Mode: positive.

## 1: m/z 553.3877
	535.3771 ... 1.000 C35H51O4+ (loss of H2O)
	553.3883 ... 0.918 precursor
	287.0908 ... 0.249 C16H15O5+
	269.0804 ... 0.170 C16H13O4+
	95.0850 ... 0.128 C7H11+
	243.1012 ... 0.126 C15H15O3+
	109.1007 ... 0.116 C8H13+
	551.4459 ... 0.085
	225.0752 ... 0.083 C11H13O5+
	97.1008 ... 0.079 C7H13+
	511.4496 ... 0.074
	123.1166 ... 0.074 C9H15+
	313.1806 ... 0.070 C20H25O3+
	111.1163 ... 0.062 C8H15+
	261.1119 ... 0.059 C15H17O4+
	483.3456 ... 0.046 C31H47O4+ (loss of C4H6O)
	149.1320 ... 0.045 C11H17+
	281.1368 ... 0.040
	135.1167 ... 0.039
	349.2004 ... 0.039
	507.3817 ... 0.038
	125.1320 ... 0.037
	137.1316 ... 0.036
	331.1895 ... 0.034
	223.0967 ... 0.033
	219.1013 ... 0.031
	427.2839 ... 0.028
	121.1009 ... 0.027
	429.3347 ... 0.026
	287.1633 ... 0.026
	497.2715 ... 0.025
	293.1382 ... 0.022
	165.0539 ... 0.021
	110.1035 ... 0.019
	163.1479 ... 0.019
	293.2833 ... 0.017
Best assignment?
Ion formula probably C35H53O5+. Confidence 0.76. It comes off at 17.3 min.

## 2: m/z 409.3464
	121.0646 ... 1.000 C8H9O+
	409.3461 ... 0.949 precursor
	109.1010 ... 0.312 C8H13+
	135.1167 ... 0.303 C10H15+
	95.0852 ... 0.298 C7H11+
	97.1008 ... 0.271 C7H13+
	149.1324 ... 0.213 C11H17+
	123.1167 ... 0.165 C9H15+
	135.0803 ... 0.144 C9H11O+
	121.1008 ... 0.133 C9H13+
	147.0804 ... 0.132 C10H11O+
	163.1483 ... 0.125 C12H19+
	173.0962 ... 0.112 C12H13O+
	137.1325 ... 0.094 C10H17+
	269.1901 ... 0.092 C19H25O+ (loss of C10H20)
	177.1636 ... 0.091 C13H21+
	275.2729 ... 0.087 C20H35+ (loss of C9H10O)
	111.1166 ... 0.078 C8H15+
	107.0854 ... 0.069 C8H11+
	191.1795 ... 0.067 C14H23+
	161.0961 ... 0.060 C11H13O+
	203.1801 ... 0.048
	215.1431 ... 0.047 C15H19O+ (loss of C14H26)
	391.3329 ... 0.047
	289.2889 ... 0.047 C21H37+ (loss of C8H8O)
	187.1114 ... 0.046 C13H15O+
	161.1325 ... 0.045 C12H17+
	147.1170 ... 0.040
	201.1277 ... 0.037
	297.2214 ... 0.037
	189.1638 ... 0.037
	391.3937 ... 0.037
	373.3835 ... 0.036
	151.1479 ... 0.035
	219.2102 ... 0.033
	325.2523 ... 0.033
What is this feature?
The ion is C29H45O+. Confidence 0.98. It comes off at 17.3 min.

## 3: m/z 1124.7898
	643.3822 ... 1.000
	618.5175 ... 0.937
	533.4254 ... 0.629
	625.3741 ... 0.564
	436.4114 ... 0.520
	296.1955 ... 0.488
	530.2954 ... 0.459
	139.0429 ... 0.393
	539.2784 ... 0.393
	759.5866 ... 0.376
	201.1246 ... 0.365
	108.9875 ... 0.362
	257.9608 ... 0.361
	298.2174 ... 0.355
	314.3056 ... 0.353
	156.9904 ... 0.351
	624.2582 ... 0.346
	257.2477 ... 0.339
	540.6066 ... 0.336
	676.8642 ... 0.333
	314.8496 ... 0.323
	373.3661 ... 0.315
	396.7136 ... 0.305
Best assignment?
No confident match or formula. It comes off at 17.6 min.

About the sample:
Source given for the study: soil microbial community
MS platform: LTQ Orbitrap Velos Pro
Time: 10 min after wet-up
Treatment: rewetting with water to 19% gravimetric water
Material: arid grassland soil
Method: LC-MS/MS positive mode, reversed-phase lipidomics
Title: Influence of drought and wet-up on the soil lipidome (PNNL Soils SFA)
